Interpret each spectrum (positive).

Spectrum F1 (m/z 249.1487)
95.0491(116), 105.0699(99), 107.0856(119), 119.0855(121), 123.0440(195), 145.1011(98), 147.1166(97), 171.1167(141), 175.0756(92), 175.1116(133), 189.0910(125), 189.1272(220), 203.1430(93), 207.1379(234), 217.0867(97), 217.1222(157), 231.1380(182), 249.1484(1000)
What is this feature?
The ion is C15H21O3+. Retention 8.6 min.
Peaks:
m/z 249.1484 C15H21O3+ (precursor)
m/z 231.1380 C15H19O2+ (loss of H2O)
m/z 217.1222 C14H17O2+ (loss of CH4O)
m/z 207.1379 C13H19O2+ (loss of C2H2O)
m/z 203.1430 C14H19O+ (loss of CH2O2)
m/z 189.1272 C13H17O+ (loss of C2H4O2)
m/z 189.0910 C12H13O2+ (loss of C3H8O)
m/z 175.1116 C12H15O+ (loss of C3H6O2)
m/z 175.0756 C11H11O2+ (loss of C4H10O)
m/z 171.1167 C13H15+ (loss of C2H6O3)
m/z 147.1166 C11H15+
m/z 145.1011 C11H13+
m/z 123.0440 C7H7O2+
m/z 119.0855 C9H11+
m/z 107.0856 C8H11+
m/z 105.0699 C8H9+
m/z 95.0491 C6H7O+

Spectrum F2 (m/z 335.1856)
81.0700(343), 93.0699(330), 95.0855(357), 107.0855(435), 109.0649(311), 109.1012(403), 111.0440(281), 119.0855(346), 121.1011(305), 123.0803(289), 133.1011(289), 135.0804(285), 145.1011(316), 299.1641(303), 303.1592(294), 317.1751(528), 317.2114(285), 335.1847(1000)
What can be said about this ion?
The ion is C19H27O5+. Retention 8.6 min.
Peaks:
m/z 335.1847 C19H27O5+ (precursor)
m/z 317.1751 C19H25O4+ (loss of H2O)
m/z 303.1592 C18H23O4+ (loss of CH4O)
m/z 299.1641 C19H23O3+ (loss of 2 H2O)
m/z 145.1011 C11H13+
m/z 135.0804 C9H11O+
m/z 133.1011 C10H13+
m/z 123.0803 C8H11O+
m/z 121.1011 C9H13+
m/z 119.0855 C9H11+
m/z 111.0440 C6H7O2+
m/z 109.1012 C8H13+
m/z 109.0649 C7H9O+
m/z 107.0855 C8H11+
m/z 95.0855 C7H11+
m/z 93.0699 C7H9+
m/z 81.0700 C6H9+

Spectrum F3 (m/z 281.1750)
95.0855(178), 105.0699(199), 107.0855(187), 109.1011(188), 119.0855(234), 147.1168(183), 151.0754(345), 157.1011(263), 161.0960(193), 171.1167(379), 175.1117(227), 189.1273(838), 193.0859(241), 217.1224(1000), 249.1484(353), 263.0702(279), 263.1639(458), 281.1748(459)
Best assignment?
The ion is C16H25O4+. Retention 8.6 min.
Peaks:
m/z 281.1748 C16H25O4+ (precursor)
m/z 263.1639 C16H23O3+ (loss of H2O)
m/z 249.1484 C15H21O3+ (loss of CH4O)
m/z 217.1224 C14H17O2+ (loss of C2H8O2)
m/z 193.0859 C11H13O3+ (loss of C5H12O)
m/z 189.1273 C13H17O+ (loss of C3H8O3)
m/z 175.1117 C12H15O+
m/z 171.1167 C13H15+
m/z 161.0960 C11H13O+
m/z 151.0754 C9H11O2+
m/z 147.1168 C11H15+
m/z 119.0855 C9H11+
m/z 109.1011 C8H13+
m/z 107.0855 C8H11+
m/z 105.0699 C8H9+
m/z 95.0855 C7H11+

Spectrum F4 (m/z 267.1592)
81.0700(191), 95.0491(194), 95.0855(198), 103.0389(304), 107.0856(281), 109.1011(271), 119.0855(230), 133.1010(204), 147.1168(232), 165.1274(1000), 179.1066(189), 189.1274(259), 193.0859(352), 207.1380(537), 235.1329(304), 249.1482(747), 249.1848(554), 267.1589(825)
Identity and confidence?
The ion is C15H23O4+. Retention 8.6 min.
Peaks:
m/z 267.1589 C15H23O4+ (precursor)
m/z 249.1482 C15H21O3+ (loss of H2O)
m/z 235.1329 C14H19O3+ (loss of CH4O)
m/z 207.1380 C13H19O2+ (loss of C2H4O2)
m/z 193.0859 C11H13O3+ (loss of C4H10O)
m/z 189.1274 C13H17O+ (loss of C2H6O3)
m/z 179.1066 C11H15O2+ (loss of C4H8O2)
m/z 165.1274 C11H17O+
m/z 147.1168 C11H15+
m/z 133.1010 C10H13+
m/z 119.0855 C9H11+
m/z 109.1011 C8H13+
m/z 107.0856 C8H11+
m/z 103.0389 C4H7O3+
m/z 95.0855 C7H11+
m/z 95.0491 C6H7O+
m/z 81.0700 C6H9+

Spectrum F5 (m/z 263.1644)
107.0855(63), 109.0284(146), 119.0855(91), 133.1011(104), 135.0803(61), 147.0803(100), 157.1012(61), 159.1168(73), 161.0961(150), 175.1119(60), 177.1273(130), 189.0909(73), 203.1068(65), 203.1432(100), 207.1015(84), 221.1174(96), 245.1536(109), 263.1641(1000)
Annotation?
The ion is C16H23O3+. Retention 8.6 min.
Peaks:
m/z 263.1641 C16H23O3+ (precursor)
m/z 245.1536 C16H21O2+ (loss of H2O)
m/z 221.1174 C13H17O3+ (loss of C3H6)
m/z 207.1015 C12H15O3+ (loss of C4H8)
m/z 203.1432 C14H19O+ (loss of C2H4O2)
m/z 203.1068 C13H15O2+ (loss of C3H8O)
m/z 189.0909 C12H13O2+ (loss of C4H10O)
m/z 177.1273 C12H17O+ (loss of C4H6O2)
m/z 175.1119 C12H15O+ (loss of C4H8O2)
m/z 161.0961 C11H13O+
m/z 159.1168 C12H15+
m/z 157.1012 C12H13+
m/z 147.0803 C10H11O+
m/z 135.0803 C9H11O+
m/z 133.1011 C10H13+
m/z 119.0855 C9H11+
m/z 109.0284 C6H5O2+
m/z 107.0855 C8H11+

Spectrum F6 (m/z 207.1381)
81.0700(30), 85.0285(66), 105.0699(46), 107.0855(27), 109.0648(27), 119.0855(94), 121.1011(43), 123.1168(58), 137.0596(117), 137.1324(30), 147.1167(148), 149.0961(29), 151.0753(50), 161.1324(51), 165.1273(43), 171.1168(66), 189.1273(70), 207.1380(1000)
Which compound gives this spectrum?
The ion is C13H19O2+. Retention 8.6 min.
Peaks:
m/z 207.1380 C13H19O2+ (precursor)
m/z 189.1273 C13H17O+ (loss of H2O)
m/z 171.1168 C13H15+ (loss of 2 H2O)
m/z 165.1273 C11H17O+ (loss of C2H2O)
m/z 161.1324 C12H17+ (loss of CH2O2)
m/z 151.0753 C9H11O2+ (loss of C4H8)
m/z 149.0961 C10H13O+ (loss of C3H6O)
m/z 147.1167 C11H15+ (loss of C2H4O2)
m/z 137.1324 C10H17+ (loss of C3H2O2)
m/z 137.0596 C8H9O2+ (loss of C5H10)
m/z 123.1168 C9H15+ (loss of C4H4O2)
m/z 121.1011 C9H13+ (loss of C4H6O2)
m/z 119.0855 C9H11+ (loss of C4H8O2)
m/z 109.0648 C7H9O+ (loss of C6H10O)
m/z 107.0855 C8H11+
m/z 105.0699 C8H9+
m/z 85.0285 C4H5O2+
m/z 81.0700 C6H9+

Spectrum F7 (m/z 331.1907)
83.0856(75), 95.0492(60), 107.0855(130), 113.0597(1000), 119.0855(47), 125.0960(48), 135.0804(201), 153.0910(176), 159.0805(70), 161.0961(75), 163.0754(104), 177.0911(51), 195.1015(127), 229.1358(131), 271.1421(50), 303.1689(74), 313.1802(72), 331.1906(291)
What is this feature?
The ion is C20H27O4+. Retention 8.6 min.
Peaks:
m/z 331.1906 C20H27O4+ (precursor)
m/z 313.1802 C20H25O3+ (loss of H2O)
m/z 195.1015 C11H15O3+
m/z 177.0911 C11H13O2+
m/z 163.0754 C10H11O2+
m/z 161.0961 C11H13O+
m/z 159.0805 C11H11O+
m/z 153.0910 C9H13O2+
m/z 135.0804 C9H11O+
m/z 125.0960 C8H13O+
m/z 119.0855 C9H11+
m/z 113.0597 C6H9O2+
m/z 107.0855 C8H11+
m/z 95.0492 C6H7O+
m/z 83.0856 C6H11+

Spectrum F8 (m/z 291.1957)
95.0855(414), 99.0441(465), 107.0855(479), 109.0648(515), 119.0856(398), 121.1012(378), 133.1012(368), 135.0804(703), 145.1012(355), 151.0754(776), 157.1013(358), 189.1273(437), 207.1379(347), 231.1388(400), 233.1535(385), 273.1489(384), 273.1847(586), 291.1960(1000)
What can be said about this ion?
The ion is C18H27O3+. Retention 8.6 min.
Peaks:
m/z 291.1960 C18H27O3+ (precursor)
m/z 273.1847 C18H25O2+ (loss of H2O)
m/z 233.1535 C15H21O2+ (loss of C3H6O)
m/z 231.1388 C15H19O2+ (loss of C3H8O)
m/z 207.1379 C13H19O2+ (loss of C5H8O)
m/z 189.1273 C13H17O+
m/z 157.1013 C12H13+
m/z 151.0754 C9H11O2+
m/z 145.1012 C11H13+
m/z 135.0804 C9H11O+
m/z 133.1012 C10H13+
m/z 121.1012 C9H13+
m/z 119.0856 C9H11+
m/z 109.0648 C7H9O+
m/z 107.0855 C8H11+
m/z 99.0441 C5H7O2+
m/z 95.0855 C7H11+

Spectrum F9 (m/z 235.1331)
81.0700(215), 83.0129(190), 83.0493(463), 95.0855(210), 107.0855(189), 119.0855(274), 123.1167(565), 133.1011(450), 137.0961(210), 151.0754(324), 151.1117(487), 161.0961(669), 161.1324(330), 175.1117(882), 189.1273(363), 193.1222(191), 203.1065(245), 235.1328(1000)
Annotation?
The ion is C14H19O3+. Retention 8.7 min.
Peaks:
m/z 235.1328 C14H19O3+ (precursor)
m/z 203.1065 C13H15O2+ (loss of CH4O)
m/z 193.1222 C12H17O2+ (loss of C2H2O)
m/z 189.1273 C13H17O+ (loss of CH2O2)
m/z 175.1117 C12H15O+ (loss of C2H4O2)
m/z 161.1324 C12H17+ (loss of C2H2O3)
m/z 161.0961 C11H13O+ (loss of C3H6O2)
m/z 151.1117 C10H15O+ (loss of C4H4O2)
m/z 151.0754 C9H11O2+ (loss of C5H8O)
m/z 137.0961 C9H13O+ (loss of C5H6O2)
m/z 133.1011 C10H13+
m/z 123.1167 C9H15+
m/z 119.0855 C9H11+
m/z 107.0855 C8H11+
m/z 95.0855 C7H11+
m/z 83.0493 C5H7O+
m/z 83.0129 C4H3O2+
m/z 81.0700 C6H9+

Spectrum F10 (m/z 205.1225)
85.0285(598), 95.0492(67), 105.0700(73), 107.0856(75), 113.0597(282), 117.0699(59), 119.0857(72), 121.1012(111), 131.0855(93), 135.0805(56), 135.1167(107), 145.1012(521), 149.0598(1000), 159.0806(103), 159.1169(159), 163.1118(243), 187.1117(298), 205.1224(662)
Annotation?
The ion is C13H17O2+. Retention 8.7 min.
Peaks:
m/z 205.1224 C13H17O2+ (precursor)
m/z 187.1117 C13H15O+ (loss of H2O)
m/z 163.1118 C11H15O+ (loss of C2H2O)
m/z 159.1169 C12H15+ (loss of CH2O2)
m/z 159.0806 C11H11O+ (loss of C2H6O)
m/z 149.0598 C9H9O2+ (loss of C4H8)
m/z 145.1012 C11H13+ (loss of C2H4O2)
m/z 135.1167 C10H15+ (loss of C3H2O2)
m/z 135.0805 C9H11O+ (loss of C4H6O)
m/z 131.0855 C10H11+ (loss of C3H6O2)
m/z 121.1012 C9H13+ (loss of C4H4O2)
m/z 119.0857 C9H11+ (loss of C4H6O2)
m/z 117.0699 C9H9+ (loss of C4H8O2)
m/z 113.0597 C6H9O2+ (loss of C7H8)
m/z 107.0856 C8H11+ (loss of C5H6O2)
m/z 105.0700 C8H9+
m/z 95.0492 C6H7O+
m/z 85.0285 C4H5O2+

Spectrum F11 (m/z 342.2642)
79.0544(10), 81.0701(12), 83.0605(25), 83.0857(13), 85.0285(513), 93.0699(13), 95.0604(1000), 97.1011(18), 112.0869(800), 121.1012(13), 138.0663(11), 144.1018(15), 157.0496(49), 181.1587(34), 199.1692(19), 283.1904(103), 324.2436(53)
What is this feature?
[M+H]+ of CAR 12:1, C19H35NO4 (rule-based lipid annotation). Double-bond position and branching are not determined. Retention 8.7 min.
Peaks:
m/z 283.1904 C16H27O4+ (loss of C3H9N)
m/z 157.0496 C7H9O4+
m/z 85.0285 C4H5O2+

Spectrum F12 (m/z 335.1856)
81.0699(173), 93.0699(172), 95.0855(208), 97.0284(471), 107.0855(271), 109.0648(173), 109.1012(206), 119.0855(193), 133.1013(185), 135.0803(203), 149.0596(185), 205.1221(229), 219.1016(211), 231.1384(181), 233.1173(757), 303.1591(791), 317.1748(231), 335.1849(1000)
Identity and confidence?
The ion is C19H27O5+. Retention 8.7 min.
Peaks:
m/z 335.1849 C19H27O5+ (precursor)
m/z 317.1748 C19H25O4+ (loss of H2O)
m/z 303.1591 C18H23O4+ (loss of CH4O)
m/z 233.1173 C14H17O3+
m/z 231.1384 C15H19O2+
m/z 219.1016 C13H15O3+
m/z 205.1221 C13H17O2+
m/z 149.0596 C9H9O2+
m/z 135.0803 C9H11O+
m/z 133.1013 C10H13+
m/z 119.0855 C9H11+
m/z 109.1012 C8H13+
m/z 109.0648 C7H9O+
m/z 107.0855 C8H11+
m/z 97.0284 C5H5O2+
m/z 95.0855 C7H11+
m/z 93.0699 C7H9+
m/z 81.0699 C6H9+

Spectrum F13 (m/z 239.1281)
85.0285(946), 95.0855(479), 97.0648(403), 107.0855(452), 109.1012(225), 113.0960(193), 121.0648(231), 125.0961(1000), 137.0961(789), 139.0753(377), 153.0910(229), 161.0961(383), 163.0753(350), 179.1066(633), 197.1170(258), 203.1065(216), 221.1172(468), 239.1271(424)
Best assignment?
Likely formula C13H18O4 ([M+H]+, ion C13H19O4+). Retention 8.7 min.
Peaks:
m/z 239.1271 C13H19O4+ (precursor)
m/z 221.1172 C13H17O3+ (loss of H2O)
m/z 203.1065 C13H15O2+ (loss of 2 H2O)
m/z 197.1170 C11H17O3+ (loss of C2H2O)
m/z 179.1066 C11H15O2+ (loss of C2H4O2)
m/z 163.0753 C10H11O2+ (loss of C3H8O2)
m/z 161.0961 C11H13O+ (loss of C2H6O3)
m/z 153.0910 C9H13O2+ (loss of C4H6O2)
m/z 139.0753 C8H11O2+
m/z 137.0961 C9H13O+
m/z 125.0961 C8H13O+
m/z 121.0648 C8H9O+
m/z 113.0960 C7H13O+
m/z 109.1012 C8H13+
m/z 107.0855 C8H11+
m/z 97.0648 C6H9O+
m/z 95.0855 C7H11+
m/z 85.0285 C4H5O2+

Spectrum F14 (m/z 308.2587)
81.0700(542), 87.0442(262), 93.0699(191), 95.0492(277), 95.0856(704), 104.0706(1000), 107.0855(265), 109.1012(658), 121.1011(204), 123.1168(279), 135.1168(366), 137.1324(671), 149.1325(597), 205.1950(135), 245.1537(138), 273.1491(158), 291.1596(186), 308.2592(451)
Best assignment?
The ion is C19H34NO2+. Class: Prenol lipids. Retention 8.7 min.
Peaks:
m/z 308.2592 C19H34NO2+ (precursor)
m/z 205.1950 C15H25+
m/z 149.1325 C11H17+
m/z 137.1324 C10H17+
m/z 135.1168 C10H15+
m/z 123.1168 C9H15+
m/z 121.1011 C9H13+
m/z 109.1012 C8H13+
m/z 107.0855 C8H11+
m/z 104.0706 C4H10NO2+
m/z 95.0856 C7H11+
m/z 95.0492 C6H7O+
m/z 93.0699 C7H9+
m/z 87.0442 C4H7O2+
m/z 81.0700 C6H9+

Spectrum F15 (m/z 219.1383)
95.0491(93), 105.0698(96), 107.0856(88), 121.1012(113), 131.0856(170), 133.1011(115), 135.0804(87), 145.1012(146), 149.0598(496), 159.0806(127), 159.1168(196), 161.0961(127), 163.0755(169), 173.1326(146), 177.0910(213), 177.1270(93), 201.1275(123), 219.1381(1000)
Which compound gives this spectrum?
The ion is C14H19O2+. Retention 8.7 min.
Peaks:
m/z 219.1381 C14H19O2+ (precursor)
m/z 201.1275 C14H17O+ (loss of H2O)
m/z 177.1270 C12H17O+ (loss of C2H2O)
m/z 177.0910 C11H13O2+ (loss of C3H6)
m/z 173.1326 C13H17+ (loss of CH2O2)
m/z 163.0755 C10H11O2+ (loss of C4H8)
m/z 161.0961 C11H13O+ (loss of C3H6O)
m/z 159.1168 C12H15+ (loss of C2H4O2)
m/z 159.0806 C11H11O+ (loss of C3H8O)
m/z 149.0598 C9H9O2+ (loss of C5H10)
m/z 145.1012 C11H13+ (loss of C3H6O2)
m/z 135.0804 C9H11O+ (loss of C5H8O)
m/z 133.1011 C10H13+ (loss of C4H6O2)
m/z 131.0856 C10H11+ (loss of C4H8O2)
m/z 121.1012 C9H13+ (loss of C5H6O2)
m/z 107.0856 C8H11+
m/z 105.0698 C8H9+
m/z 95.0491 C6H7O+

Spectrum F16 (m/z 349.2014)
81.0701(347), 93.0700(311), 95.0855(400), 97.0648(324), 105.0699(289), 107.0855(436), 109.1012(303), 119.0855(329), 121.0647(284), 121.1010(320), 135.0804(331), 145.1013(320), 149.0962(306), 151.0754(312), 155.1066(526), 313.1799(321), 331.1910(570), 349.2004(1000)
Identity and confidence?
Likely formula C20H28O5 ([M+H]+, ion C20H29O5+). Retention 8.7 min.
Peaks:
m/z 349.2004 C20H29O5+ (precursor)
m/z 331.1910 C20H27O4+ (loss of H2O)
m/z 313.1799 C20H25O3+ (loss of 2 H2O)
m/z 155.1066 C9H15O2+
m/z 151.0754 C9H11O2+
m/z 149.0962 C10H13O+
m/z 145.1013 C11H13+
m/z 135.0804 C9H11O+
m/z 121.1010 C9H13+
m/z 121.0647 C8H9O+
m/z 119.0855 C9H11+
m/z 109.1012 C8H13+
m/z 107.0855 C8H11+
m/z 105.0699 C8H9+
m/z 97.0648 C6H9O+
m/z 95.0855 C7H11+
m/z 93.0700 C7H9+
m/z 81.0701 C6H9+

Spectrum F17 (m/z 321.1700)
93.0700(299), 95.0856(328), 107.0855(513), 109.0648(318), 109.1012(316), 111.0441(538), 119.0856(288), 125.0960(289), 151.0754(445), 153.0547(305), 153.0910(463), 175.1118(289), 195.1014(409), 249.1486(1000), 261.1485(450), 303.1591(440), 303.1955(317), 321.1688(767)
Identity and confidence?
The ion is C18H25O5+. Retention 8.7 min.
Peaks:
m/z 321.1688 C18H25O5+ (precursor)
m/z 303.1591 C18H23O4+ (loss of H2O)
m/z 261.1485 C16H21O3+ (loss of C2H4O2)
m/z 249.1486 C15H21O3+ (loss of C3H4O2)
m/z 195.1014 C11H15O3+
m/z 175.1118 C12H15O+
m/z 153.0910 C9H13O2+
m/z 153.0547 C8H9O3+
m/z 151.0754 C9H11O2+
m/z 125.0960 C8H13O+
m/z 119.0856 C9H11+
m/z 111.0441 C6H7O2+
m/z 109.1012 C8H13+
m/z 109.0648 C7H9O+
m/z 107.0855 C8H11+
m/z 95.0856 C7H11+
m/z 93.0700 C7H9+

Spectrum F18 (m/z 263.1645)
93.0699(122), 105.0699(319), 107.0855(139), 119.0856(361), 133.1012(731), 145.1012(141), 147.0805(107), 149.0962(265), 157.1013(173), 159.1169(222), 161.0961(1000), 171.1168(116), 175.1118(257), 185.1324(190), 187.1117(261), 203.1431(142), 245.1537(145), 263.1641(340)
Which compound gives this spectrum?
The ion is C16H23O3+. Retention 8.7 min.
Peaks:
m/z 263.1641 C16H23O3+ (precursor)
m/z 245.1537 C16H21O2+ (loss of H2O)
m/z 203.1431 C14H19O+ (loss of C2H4O2)
m/z 187.1117 C13H15O+ (loss of C3H8O2)
m/z 185.1324 C14H17+ (loss of C2H6O3)
m/z 175.1118 C12H15O+ (loss of C4H8O2)
m/z 171.1168 C13H15+ (loss of C3H8O3)
m/z 161.0961 C11H13O+
m/z 159.1169 C12H15+
m/z 157.1013 C12H13+
m/z 149.0962 C10H13O+
m/z 147.0805 C10H11O+
m/z 145.1012 C11H13+
m/z 133.1012 C10H13+
m/z 119.0856 C9H11+
m/z 107.0855 C8H11+
m/z 105.0699 C8H9+
m/z 93.0699 C7H9+

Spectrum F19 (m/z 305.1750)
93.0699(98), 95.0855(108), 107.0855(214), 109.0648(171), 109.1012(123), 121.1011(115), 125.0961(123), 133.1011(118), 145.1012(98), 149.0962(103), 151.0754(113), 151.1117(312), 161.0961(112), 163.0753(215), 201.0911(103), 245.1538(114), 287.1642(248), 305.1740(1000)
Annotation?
The ion is C18H25O4+. Retention 8.7 min.
Peaks:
m/z 305.1740 C18H25O4+ (precursor)
m/z 287.1642 C18H23O3+ (loss of H2O)
m/z 245.1538 C16H21O2+ (loss of C2H4O2)
m/z 201.0911 C13H13O2+
m/z 163.0753 C10H11O2+
m/z 161.0961 C11H13O+
m/z 151.1117 C10H15O+
m/z 151.0754 C9H11O2+
m/z 149.0962 C10H13O+
m/z 145.1012 C11H13+
m/z 133.1011 C10H13+
m/z 125.0961 C8H13O+
m/z 121.1011 C9H13+
m/z 109.1012 C8H13+
m/z 109.0648 C7H9O+
m/z 107.0855 C8H11+
m/z 95.0855 C7H11+
m/z 93.0699 C7H9+

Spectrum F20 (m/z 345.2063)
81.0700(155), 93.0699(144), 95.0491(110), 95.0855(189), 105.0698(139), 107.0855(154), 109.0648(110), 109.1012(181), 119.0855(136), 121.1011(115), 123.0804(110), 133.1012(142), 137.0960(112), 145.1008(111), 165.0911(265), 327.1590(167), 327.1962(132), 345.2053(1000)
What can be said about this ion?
The ion is C21H29O4+. Retention 8.7 min.
Peaks:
m/z 345.2053 C21H29O4+ (precursor)
m/z 327.1962 C21H27O3+ (loss of H2O)
m/z 165.0911 C10H13O2+
m/z 145.1008 C11H13+
m/z 137.0960 C9H13O+
m/z 133.1012 C10H13+
m/z 123.0804 C8H11O+
m/z 121.1011 C9H13+
m/z 119.0855 C9H11+
m/z 109.1012 C8H13+
m/z 109.0648 C7H9O+
m/z 107.0855 C8H11+
m/z 105.0698 C8H9+
m/z 95.0855 C7H11+
m/z 95.0491 C6H7O+
m/z 93.0699 C7H9+
m/z 81.0700 C6H9+

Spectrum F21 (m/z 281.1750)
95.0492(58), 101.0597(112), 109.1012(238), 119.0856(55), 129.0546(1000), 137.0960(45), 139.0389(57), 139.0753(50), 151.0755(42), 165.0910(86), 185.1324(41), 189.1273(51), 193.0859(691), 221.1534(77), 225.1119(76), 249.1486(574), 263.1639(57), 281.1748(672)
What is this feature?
The ion is C16H25O4+. Retention 8.8 min.
Peaks:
m/z 281.1748 C16H25O4+ (precursor)
m/z 263.1639 C16H23O3+ (loss of H2O)
m/z 249.1486 C15H21O3+ (loss of CH4O)
m/z 225.1119 C12H17O4+ (loss of C4H8)
m/z 221.1534 C14H21O2+ (loss of C2H4O2)
m/z 193.0859 C11H13O3+ (loss of C5H12O)
m/z 189.1273 C13H17O+ (loss of C3H8O3)
m/z 185.1324 C14H17+ (loss of C2H8O4)
m/z 165.0910 C10H13O2+
m/z 151.0755 C9H11O2+
m/z 139.0753 C8H11O2+
m/z 139.0389 C7H7O3+
m/z 137.0960 C9H13O+
m/z 129.0546 C6H9O3+
m/z 119.0856 C9H11+
m/z 109.1012 C8H13+
m/z 101.0597 C5H9O2+
m/z 95.0492 C6H7O+

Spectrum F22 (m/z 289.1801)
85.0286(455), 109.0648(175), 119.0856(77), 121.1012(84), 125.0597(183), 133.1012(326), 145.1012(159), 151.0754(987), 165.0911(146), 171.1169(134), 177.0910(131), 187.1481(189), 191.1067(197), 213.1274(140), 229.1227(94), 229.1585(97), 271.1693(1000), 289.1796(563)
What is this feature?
The ion is C18H25O3+. Retention 8.8 min.
Peaks:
m/z 289.1796 C18H25O3+ (precursor)
m/z 271.1693 C18H23O2+ (loss of H2O)
m/z 229.1585 C16H21O+ (loss of C2H4O2)
m/z 229.1227 C15H17O2+ (loss of C3H8O)
m/z 213.1274 C15H17O+ (loss of C3H8O2)
m/z 191.1067 C12H15O2+ (loss of C6H10O)
m/z 187.1481 C14H19+
m/z 177.0910 C11H13O2+
m/z 171.1169 C13H15+
m/z 165.0911 C10H13O2+
m/z 151.0754 C9H11O2+
m/z 145.1012 C11H13+
m/z 133.1012 C10H13+
m/z 125.0597 C7H9O2+
m/z 121.1012 C9H13+
m/z 119.0856 C9H11+
m/z 109.0648 C7H9O+
m/z 85.0286 C4H5O2+

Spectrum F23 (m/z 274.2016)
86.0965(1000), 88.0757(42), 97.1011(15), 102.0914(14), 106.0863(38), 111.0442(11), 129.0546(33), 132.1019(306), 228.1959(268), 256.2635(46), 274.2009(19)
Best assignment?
Likely formula C14H27NO4 ([M+H]+, ion C14H28NO4+). Retention 8.8 min.
Peaks:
m/z 274.2009 C14H28NO4+ (precursor)
m/z 228.1959 C13H26NO2+ (loss of CH2O2)
m/z 132.1019 C6H14NO2+
m/z 88.0757 C4H10NO+
m/z 86.0965 C5H12N+

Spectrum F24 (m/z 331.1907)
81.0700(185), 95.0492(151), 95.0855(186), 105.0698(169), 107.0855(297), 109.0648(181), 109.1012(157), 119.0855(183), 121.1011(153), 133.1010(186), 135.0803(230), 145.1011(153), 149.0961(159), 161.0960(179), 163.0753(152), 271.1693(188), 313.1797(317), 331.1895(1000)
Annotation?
The ion is C20H27O4+. Retention 8.8 min.
Peaks:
m/z 331.1895 C20H27O4+ (precursor)
m/z 313.1797 C20H25O3+ (loss of H2O)
m/z 271.1693 C18H23O2+ (loss of C2H4O2)
m/z 163.0753 C10H11O2+
m/z 161.0960 C11H13O+
m/z 149.0961 C10H13O+
m/z 145.1011 C11H13+
m/z 135.0803 C9H11O+
m/z 133.1010 C10H13+
m/z 121.1011 C9H13+
m/z 119.0855 C9H11+
m/z 109.1012 C8H13+
m/z 109.0648 C7H9O+
m/z 107.0855 C8H11+
m/z 105.0698 C8H9+
m/z 95.0855 C7H11+
m/z 95.0492 C6H7O+
m/z 81.0700 C6H9+

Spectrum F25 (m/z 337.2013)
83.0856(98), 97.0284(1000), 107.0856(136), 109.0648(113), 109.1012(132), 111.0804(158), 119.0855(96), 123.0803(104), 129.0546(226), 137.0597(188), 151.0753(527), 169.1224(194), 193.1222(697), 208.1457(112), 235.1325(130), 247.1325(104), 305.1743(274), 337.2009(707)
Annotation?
The ion is C19H29O5+. Retention 8.8 min.
Peaks:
m/z 337.2009 C19H29O5+ (precursor)
m/z 305.1743 C18H25O4+ (loss of CH4O)
m/z 247.1325 C15H19O3+ (loss of C4H10O2)
m/z 235.1325 C14H19O3+
m/z 208.1457 C13H20O2+•
m/z 193.1222 C12H17O2+
m/z 169.1224 C10H17O2+
m/z 151.0753 C9H11O2+
m/z 137.0597 C8H9O2+
m/z 129.0546 C6H9O3+
m/z 123.0803 C8H11O+
m/z 119.0855 C9H11+
m/z 111.0804 C7H11O+
m/z 109.1012 C8H13+
m/z 109.0648 C7H9O+
m/z 107.0856 C8H11+
m/z 97.0284 C5H5O2+
m/z 83.0856 C6H11+

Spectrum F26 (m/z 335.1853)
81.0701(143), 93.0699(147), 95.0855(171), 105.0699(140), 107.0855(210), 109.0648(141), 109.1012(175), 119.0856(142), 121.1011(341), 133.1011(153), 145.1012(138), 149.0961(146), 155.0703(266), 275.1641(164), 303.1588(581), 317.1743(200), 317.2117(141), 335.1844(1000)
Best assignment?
The ion is C19H27O5+. Retention 8.8 min.
Peaks:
m/z 335.1844 C19H27O5+ (precursor)
m/z 317.1743 C19H25O4+ (loss of H2O)
m/z 303.1588 C18H23O4+ (loss of CH4O)
m/z 275.1641 C17H23O3+ (loss of C2H4O2)
m/z 155.0703 C8H11O3+
m/z 149.0961 C10H13O+
m/z 145.1012 C11H13+
m/z 133.1011 C10H13+
m/z 121.1011 C9H13+
m/z 119.0856 C9H11+
m/z 109.1012 C8H13+
m/z 109.0648 C7H9O+
m/z 107.0855 C8H11+
m/z 105.0699 C8H9+
m/z 95.0855 C7H11+
m/z 93.0699 C7H9+
m/z 81.0701 C6H9+

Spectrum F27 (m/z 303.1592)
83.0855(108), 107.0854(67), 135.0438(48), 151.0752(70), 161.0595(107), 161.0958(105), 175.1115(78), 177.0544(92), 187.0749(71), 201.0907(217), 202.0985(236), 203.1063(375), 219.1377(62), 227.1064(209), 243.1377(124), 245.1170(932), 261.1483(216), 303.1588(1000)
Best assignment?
The ion is C18H23O4+. Retention 8.8 min.
Peaks:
m/z 303.1588 C18H23O4+ (precursor)
m/z 261.1483 C16H21O3+ (loss of C2H2O)
m/z 245.1170 C15H17O3+ (loss of C3H6O)
m/z 243.1377 C16H19O2+ (loss of C2H4O2)
m/z 227.1064 C15H15O2+ (loss of C3H8O2)
m/z 219.1377 C14H19O2+ (loss of C4H4O2)
m/z 203.1063 C13H15O2+
m/z 202.0985 C13H14O2+•
m/z 201.0907 C13H13O2+
m/z 187.0749 C12H11O2+
m/z 177.0544 C10H9O3+
m/z 175.1115 C12H15O+
m/z 161.0958 C11H13O+
m/z 161.0595 C10H9O2+
m/z 151.0752 C9H11O2+
m/z 135.0438 C8H7O2+
m/z 107.0854 C8H11+
m/z 83.0855 C6H11+

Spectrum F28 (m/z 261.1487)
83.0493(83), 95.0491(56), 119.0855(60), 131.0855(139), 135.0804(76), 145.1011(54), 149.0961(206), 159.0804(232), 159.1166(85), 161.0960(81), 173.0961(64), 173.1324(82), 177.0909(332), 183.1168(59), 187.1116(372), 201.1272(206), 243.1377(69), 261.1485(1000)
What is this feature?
The ion is C16H21O3+. Co-elutes with F27, which gives this ion as a fragment: possibly formed in the source. Retention 8.8 min.
Peaks:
m/z 261.1485 C16H21O3+ (precursor)
m/z 243.1377 C16H19O2+ (loss of H2O)
m/z 201.1272 C14H17O+ (loss of C2H4O2)
m/z 187.1116 C13H15O+ (loss of C3H6O2)
m/z 183.1168 C14H15+ (loss of C2H6O3)
m/z 177.0909 C11H13O2+ (loss of C5H8O)
m/z 173.1324 C13H17+ (loss of C3H4O3)
m/z 173.0961 C12H13O+ (loss of C4H8O2)
m/z 161.0960 C11H13O+
m/z 159.1166 C12H15+
m/z 159.0804 C11H11O+
m/z 149.0961 C10H13O+
m/z 145.1011 C11H13+
m/z 135.0804 C9H11O+
m/z 131.0855 C10H11+
m/z 119.0855 C9H11+
m/z 95.0491 C6H7O+
m/z 83.0493 C5H7O+

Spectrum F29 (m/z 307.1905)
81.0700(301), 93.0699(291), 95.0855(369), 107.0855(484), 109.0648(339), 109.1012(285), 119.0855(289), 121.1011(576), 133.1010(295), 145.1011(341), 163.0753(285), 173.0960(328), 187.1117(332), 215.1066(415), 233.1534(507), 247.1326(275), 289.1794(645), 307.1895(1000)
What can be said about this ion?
The ion is C18H27O4+. Retention 8.8 min.
Peaks:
m/z 307.1895 C18H27O4+ (precursor)
m/z 289.1794 C18H25O3+ (loss of H2O)
m/z 247.1326 C15H19O3+ (loss of C3H8O)
m/z 233.1534 C15H21O2+ (loss of C3H6O2)
m/z 187.1117 C13H15O+
m/z 173.0960 C12H13O+
m/z 163.0753 C10H11O2+
m/z 145.1011 C11H13+
m/z 133.1010 C10H13+
m/z 121.1011 C9H13+
m/z 119.0855 C9H11+
m/z 109.1012 C8H13+
m/z 109.0648 C7H9O+
m/z 107.0855 C8H11+
m/z 95.0855 C7H11+
m/z 93.0699 C7H9+
m/z 81.0700 C6H9+

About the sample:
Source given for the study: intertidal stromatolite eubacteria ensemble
Instrument: Q Exactive
Sample: material: pool water (dissolved organic matter); method: C18 reverse phase, positive ESI, Q Exactive; site: S9; setting: marine water
Title: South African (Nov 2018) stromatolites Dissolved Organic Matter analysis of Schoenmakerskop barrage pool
